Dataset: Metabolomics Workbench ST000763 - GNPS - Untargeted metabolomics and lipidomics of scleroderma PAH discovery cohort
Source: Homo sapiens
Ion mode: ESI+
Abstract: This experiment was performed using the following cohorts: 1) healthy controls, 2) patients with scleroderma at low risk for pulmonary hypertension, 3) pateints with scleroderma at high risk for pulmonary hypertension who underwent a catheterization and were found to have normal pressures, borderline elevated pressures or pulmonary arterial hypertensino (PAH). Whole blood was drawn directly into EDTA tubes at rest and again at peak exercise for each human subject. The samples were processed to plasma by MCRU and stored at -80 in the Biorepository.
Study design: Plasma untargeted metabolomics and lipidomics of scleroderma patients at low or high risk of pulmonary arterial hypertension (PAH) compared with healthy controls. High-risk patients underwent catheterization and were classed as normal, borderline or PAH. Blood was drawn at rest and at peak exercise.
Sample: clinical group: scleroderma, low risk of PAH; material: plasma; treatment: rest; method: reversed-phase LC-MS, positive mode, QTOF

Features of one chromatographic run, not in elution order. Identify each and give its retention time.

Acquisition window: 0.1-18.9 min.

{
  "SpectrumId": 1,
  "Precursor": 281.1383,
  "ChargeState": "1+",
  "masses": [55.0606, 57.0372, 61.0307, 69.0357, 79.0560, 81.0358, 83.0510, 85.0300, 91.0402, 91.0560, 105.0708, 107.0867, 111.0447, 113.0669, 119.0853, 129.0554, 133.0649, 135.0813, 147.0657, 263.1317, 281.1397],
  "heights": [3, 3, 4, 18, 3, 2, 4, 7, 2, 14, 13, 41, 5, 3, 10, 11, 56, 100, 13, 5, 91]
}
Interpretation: The ion is C15H21O5+. (p = 0.99). Elutes at 0.70 min.
Annotated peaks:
  281.1397 C15H21O5+ (precursor)
  147.0657 C6H11O4+
  135.0813 C9H11O+
  133.0649 C9H9O+
  129.0554 C6H9O3+
  119.0853 C9H11+
  111.0447 C6H7O2+
  107.0867 C8H11+
  105.0708 C8H9+

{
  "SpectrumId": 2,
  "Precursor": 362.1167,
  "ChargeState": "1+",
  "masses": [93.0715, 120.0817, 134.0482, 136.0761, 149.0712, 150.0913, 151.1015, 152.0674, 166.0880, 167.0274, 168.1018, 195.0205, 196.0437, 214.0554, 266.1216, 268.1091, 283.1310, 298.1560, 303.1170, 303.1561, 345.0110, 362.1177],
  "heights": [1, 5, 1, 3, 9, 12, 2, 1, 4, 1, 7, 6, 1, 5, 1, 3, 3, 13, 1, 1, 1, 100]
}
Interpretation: [M+H]+ of C17H19N3O4S: Omeprazole sulfone, COc1ccc2nc(S(=O)(=O)Cc3ncc(C)c(OC)c3C)[nH]c2c1. (p = 0.93). Elutes at 0.46 min.
Possible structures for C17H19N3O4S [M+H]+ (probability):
  Omeprazole sulfone, COc1ccc2nc(S(=O)(=O)Cc3ncc(C)c(OC)c3C)[nH]c2c1 0.93
  other 0.07
Annotated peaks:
  362.1177 C17H20N3O4S+ (precursor)
  303.1170 C16H19N2O2S+ loss of CHNO2
  298.1560 C17H20N3O2+ loss of O2S
  283.1310 C16H17N3O2+•
  268.1091 C15H14N3O2+ loss of C2H6O2S
  266.1216 C14H20NO2S+ loss of C3N2O2
  214.0554 C12H10N2S+•
  196.0437 C9H10NO2S+
  168.1018 C9H14NO2+
  167.0274 C7H7N2OS+
  152.0674 C3H10N3O4+
  150.0913 C9H12NO+ from *Cc1ncc(C)c(OC)c1C
  149.0712 C8H9N2O+ from *c1nc2ccc(OC)cc2[nH]1
  136.0761 C8H10NO+ from *c1ncc(C)c(OC)c1C
  134.0482 C7H6N2O+•
  120.0817 C8H10N+

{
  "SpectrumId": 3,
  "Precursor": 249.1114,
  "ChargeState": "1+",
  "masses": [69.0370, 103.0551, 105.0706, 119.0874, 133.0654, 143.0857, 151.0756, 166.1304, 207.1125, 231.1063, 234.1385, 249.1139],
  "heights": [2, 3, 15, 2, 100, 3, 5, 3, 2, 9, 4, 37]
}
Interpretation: The ion is C14H17O4+. (p = 1.00). Elutes at 1.21 min.
Annotated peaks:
  249.1139 C14H17O4+ (precursor)
  151.0756 C9H11O2+ loss of C5H6O2
  133.0654 C9H9O+
  105.0706 C8H9+

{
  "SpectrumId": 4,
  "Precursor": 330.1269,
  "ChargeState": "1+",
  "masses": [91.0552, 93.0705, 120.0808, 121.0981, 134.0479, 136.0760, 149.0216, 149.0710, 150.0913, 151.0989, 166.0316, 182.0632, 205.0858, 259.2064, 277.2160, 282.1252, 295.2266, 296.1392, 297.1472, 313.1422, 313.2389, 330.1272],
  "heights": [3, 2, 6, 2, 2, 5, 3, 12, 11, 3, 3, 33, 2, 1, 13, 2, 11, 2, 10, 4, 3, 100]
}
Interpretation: [M+H]+ of C17H19N3O2S: Ufiprazole, COc1ccc2nc(SCc3ncc(C)c(OC)c3C)[nH]c2c1. (p = 0.92). Elutes at 0.45 min.
Possible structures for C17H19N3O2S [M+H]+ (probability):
  Ufiprazole, COc1ccc2nc(SCc3ncc(C)c(OC)c3C)[nH]c2c1 0.92
  other 0.08
Annotated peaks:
  330.1272 C17H20N3O2S+ (precursor)
  297.1472 C17H19N3O2+•
  296.1392 C17H18N3O2+ loss of H2S
  282.1252 C16H16N3O2+ loss of CH4S
  182.0632 C9H12NOS+ from *SCc1ncc(C)c(OC)c1C
  166.0316 C8H8NOS+
  150.0913 C9H12NO+ from *Cc1ncc(C)c(OC)c1C
  149.0710 C8H9N2O+ from *c1nc2ccc(OC)cc2[nH]1
  136.0760 C8H10NO+ from *c1ncc(C)c(OC)c1C
  121.0981 C4H13N2O2+
  120.0808 C8H10N+
  93.0705 C7H9+
  91.0552 C7H7+

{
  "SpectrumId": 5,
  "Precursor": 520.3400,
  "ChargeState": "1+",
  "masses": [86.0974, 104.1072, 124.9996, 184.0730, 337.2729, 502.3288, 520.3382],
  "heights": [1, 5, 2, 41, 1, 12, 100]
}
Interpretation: Lipid: LPC 18:2 (C26H50NO7P, [M+H]+). Double-bond position and branching are not determined. Elutes at 1.20 min.
Annotated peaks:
  520.3382 C26H51NO7P+ (precursor)
  502.3288 C26H49NO6P+ loss of H2O
  184.0730 C5H15NO4P+
  104.1072 C5H14NO+

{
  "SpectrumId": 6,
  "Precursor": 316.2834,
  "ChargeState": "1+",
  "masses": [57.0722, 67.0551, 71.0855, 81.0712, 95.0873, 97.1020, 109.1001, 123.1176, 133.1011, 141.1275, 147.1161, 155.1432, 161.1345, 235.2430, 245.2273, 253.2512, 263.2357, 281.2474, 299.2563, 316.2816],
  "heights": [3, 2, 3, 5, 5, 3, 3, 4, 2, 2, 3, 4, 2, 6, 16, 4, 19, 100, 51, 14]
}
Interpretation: Likely formula C18H34O3 ([M+NH4]+, ion C18H38NO3+). (p = 0.98). Elutes at 1.10 min.
Possible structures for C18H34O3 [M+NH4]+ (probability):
  10-Oxooctadecanoic acid, CCCCCCCCC(=O)CCCCCCCCC(=O)O 0.19
  FA 18:1+1O, CCCCCCCCC1OC1CCCCCCCC(=O)O 0.13
  9-Oxooctadecanoic acid, CCCCCCCCCC(=O)CCCCCCCC(=O)O 0.10
  8-oxo-octadecanoic acid, CCCCCCCCCCC(=O)CCCCCCC(=O)O 0.03
  12-Oxooctadecanoic acid, CCCCCCC(=O)CCCCCCCCCCC(=O)O 0.03
  other 0.52
Annotated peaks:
  316.2816 C18H38NO3+ (precursor)
  281.2474 C18H33O2+ loss of H2O + NH3
  263.2357 C18H31O+ loss of 2 H2O + NH3
  245.2273 C18H29+ loss of H9NO3
  235.2430 C17H31+ loss of CH7NO3
  123.1176 C9H15+

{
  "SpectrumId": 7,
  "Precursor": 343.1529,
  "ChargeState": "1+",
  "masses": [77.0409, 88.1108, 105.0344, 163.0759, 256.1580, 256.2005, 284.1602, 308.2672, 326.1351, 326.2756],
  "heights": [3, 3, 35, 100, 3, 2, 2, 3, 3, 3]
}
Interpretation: The ion is C20H23O5+. Another ion of the same compound would help confirm this. (p = 0.96). Elutes at 0.96 min.
Annotated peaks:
  163.0759 C10H11O2+
  105.0344 C7H5O+

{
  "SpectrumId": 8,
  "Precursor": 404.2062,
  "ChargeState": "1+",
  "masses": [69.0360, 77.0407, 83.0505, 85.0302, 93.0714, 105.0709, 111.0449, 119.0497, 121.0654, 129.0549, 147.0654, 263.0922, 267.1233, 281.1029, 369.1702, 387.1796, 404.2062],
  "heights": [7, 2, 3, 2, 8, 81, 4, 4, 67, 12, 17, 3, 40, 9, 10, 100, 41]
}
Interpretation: Likely formula C22H26O6 ([M+NH4]+, ion C22H30NO6+). (p = 0.99). Elutes at 0.47 min.
Possible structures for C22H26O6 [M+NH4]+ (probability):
  Cc1ccc(C2OC3COC(c4ccc(C)cc4)OC3C(C(O)CO)O2)cc1 0.47
  Cc1cccc(C2OC3COC(c4cccc(C)c4)OC3C(C(O)CO)O2)c1 0.06
  Cc1ccccc1C1OC2COC(c3ccccc3C)OC2C(C(O)CO)O1 0.05
  Cc1ccc(C2OCC(C3OC(c4ccc(C)cc4)OC3C(O)CO)O2)cc1 0.04
  other 0.38
Annotated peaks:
  404.2062 C22H30NO6+ (precursor)
  387.1796 C22H27O6+ loss of NH3
  369.1702 C22H25O5+ loss of H2O + NH3
  281.1029 C14H17O6+
  267.1233 C14H19O5+
  147.0654 C6H11O4+
  129.0549 C6H9O3+
  121.0654 C8H9O+
  119.0497 C8H7O+
  111.0449 C6H7O2+
  105.0709 C8H9+

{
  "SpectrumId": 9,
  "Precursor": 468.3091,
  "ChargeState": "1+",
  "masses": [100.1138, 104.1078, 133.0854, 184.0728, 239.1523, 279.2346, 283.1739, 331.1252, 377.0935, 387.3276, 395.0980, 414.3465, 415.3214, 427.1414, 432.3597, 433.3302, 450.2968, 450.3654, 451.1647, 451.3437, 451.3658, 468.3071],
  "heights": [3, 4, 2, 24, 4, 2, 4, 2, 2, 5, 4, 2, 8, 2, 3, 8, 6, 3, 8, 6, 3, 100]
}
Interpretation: Fragments are those of a lysophosphatidylcholine. Mass fits LPC 14:0, C22H46NO7P, as [M+H]+. Elutes at 0.98 min.
Annotated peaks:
  468.3071 C22H47NO7P+ (precursor)
  450.2968 C22H45NO6P+ loss of H2O
  239.1523 C13H21NO3+•
  184.0728 C5H15NO4P+
  133.0854 C6H13O3+
  104.1078 C5H14NO+
